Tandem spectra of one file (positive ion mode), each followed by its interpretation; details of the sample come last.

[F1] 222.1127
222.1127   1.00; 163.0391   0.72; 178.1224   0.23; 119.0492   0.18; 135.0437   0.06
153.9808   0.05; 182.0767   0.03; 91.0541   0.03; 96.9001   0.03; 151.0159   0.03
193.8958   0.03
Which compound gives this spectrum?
Ion formula C12H16NO3+; adduct and structure open. RT 322 s.
Assigned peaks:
- 91.0541 C7H7+ loss of C5H9NO3
- 119.0492 C8H7O+ loss of C4H9NO2
- 135.0437 C8H7O2+ loss of C4H9NO
- 163.0391 C9H7O3+ loss of C3H9N
- 178.1224 C11H16NO+ loss of CO2
- 222.1127 C12H16NO3+ precursor

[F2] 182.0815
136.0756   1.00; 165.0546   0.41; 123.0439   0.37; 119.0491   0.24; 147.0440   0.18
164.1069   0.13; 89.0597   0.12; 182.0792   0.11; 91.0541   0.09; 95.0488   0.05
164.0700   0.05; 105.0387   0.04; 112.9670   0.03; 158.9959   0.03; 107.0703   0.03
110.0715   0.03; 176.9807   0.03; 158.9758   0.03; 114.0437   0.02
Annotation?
C9H11NO3, seen as [M+H]+. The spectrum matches Tyrosine, NC(Cc1ccc(O)cc1)C(=O)O (MSI level 2). RT 88 s.
Assigned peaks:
- 91.0541 C7H7+ loss of C2H5NO3
- 95.0488 C6H7O+ loss of C3H5NO2
- 119.0491 C8H7O+ loss of CH5NO2
- 123.0439 C7H7O2+ loss of C2H5NO
- 136.0756 C8H10NO+ loss of CH2O2
- 147.0440 C9H7O2+ loss of H2O + NH3
- 165.0546 C9H9O3+ loss of NH3
- 182.0792 C9H12NO3+ precursor

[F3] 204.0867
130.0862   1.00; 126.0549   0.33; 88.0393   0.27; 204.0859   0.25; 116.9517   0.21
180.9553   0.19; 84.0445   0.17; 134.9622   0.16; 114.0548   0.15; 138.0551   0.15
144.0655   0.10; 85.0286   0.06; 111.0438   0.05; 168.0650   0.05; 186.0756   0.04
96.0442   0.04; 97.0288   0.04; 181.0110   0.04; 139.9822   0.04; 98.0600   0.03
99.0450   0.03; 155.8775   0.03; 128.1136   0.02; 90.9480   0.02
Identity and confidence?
Ion formula C8H14NO5+; adduct and structure open. RT 111 s.
Assigned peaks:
- 84.0445 C4H6NO+ loss of C4H8O4
- 85.0286 C4H5O2+ loss of C4H9NO3
- 88.0393 C3H6NO2+ loss of C5H8O3
- 111.0438 C6H7O2+ loss of C2H7NO3
- 114.0548 C5H8NO2+ loss of C3H6O3
- 126.0549 C6H8NO2+ loss of C2H6O3
- 130.0862 C6H12NO2+ loss of C2H2O3
- 138.0551 C7H8NO2+ loss of CH6O3
- 144.0655 C6H10NO3+ loss of C2H4O2
- 168.0650 C8H10NO3+ loss of 2 H2O
- 186.0756 C8H12NO4+ loss of H2O
- 204.0859 C8H14NO5+ precursor

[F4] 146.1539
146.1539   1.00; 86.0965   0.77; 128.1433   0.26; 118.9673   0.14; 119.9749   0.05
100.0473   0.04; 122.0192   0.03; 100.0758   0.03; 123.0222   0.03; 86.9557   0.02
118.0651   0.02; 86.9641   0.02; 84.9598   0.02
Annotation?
Likely formula C8H19NO ([M+H]+, ion C8H20NO+). RT 139 s.
Assigned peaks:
- 86.0965 C5H12N+ loss of C3H8O
- 128.1433 C8H18N+ loss of H2O
- 146.1539 C8H20NO+ precursor

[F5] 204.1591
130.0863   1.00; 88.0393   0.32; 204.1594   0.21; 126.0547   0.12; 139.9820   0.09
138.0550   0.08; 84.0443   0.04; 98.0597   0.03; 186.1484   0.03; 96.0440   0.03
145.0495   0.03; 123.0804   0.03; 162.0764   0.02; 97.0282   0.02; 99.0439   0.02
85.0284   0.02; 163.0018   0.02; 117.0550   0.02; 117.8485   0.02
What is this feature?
Ion formula C10H22NO3+; adduct and structure open. RT 98 s.
Assigned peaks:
- 84.0443 C4H6NO+ loss of C6H16O2
- 88.0393 C3H6NO2+ loss of C7H16O
- 130.0863 C6H12NO2+ loss of C4H10O
- 204.1594 C10H22NO3+ precursor
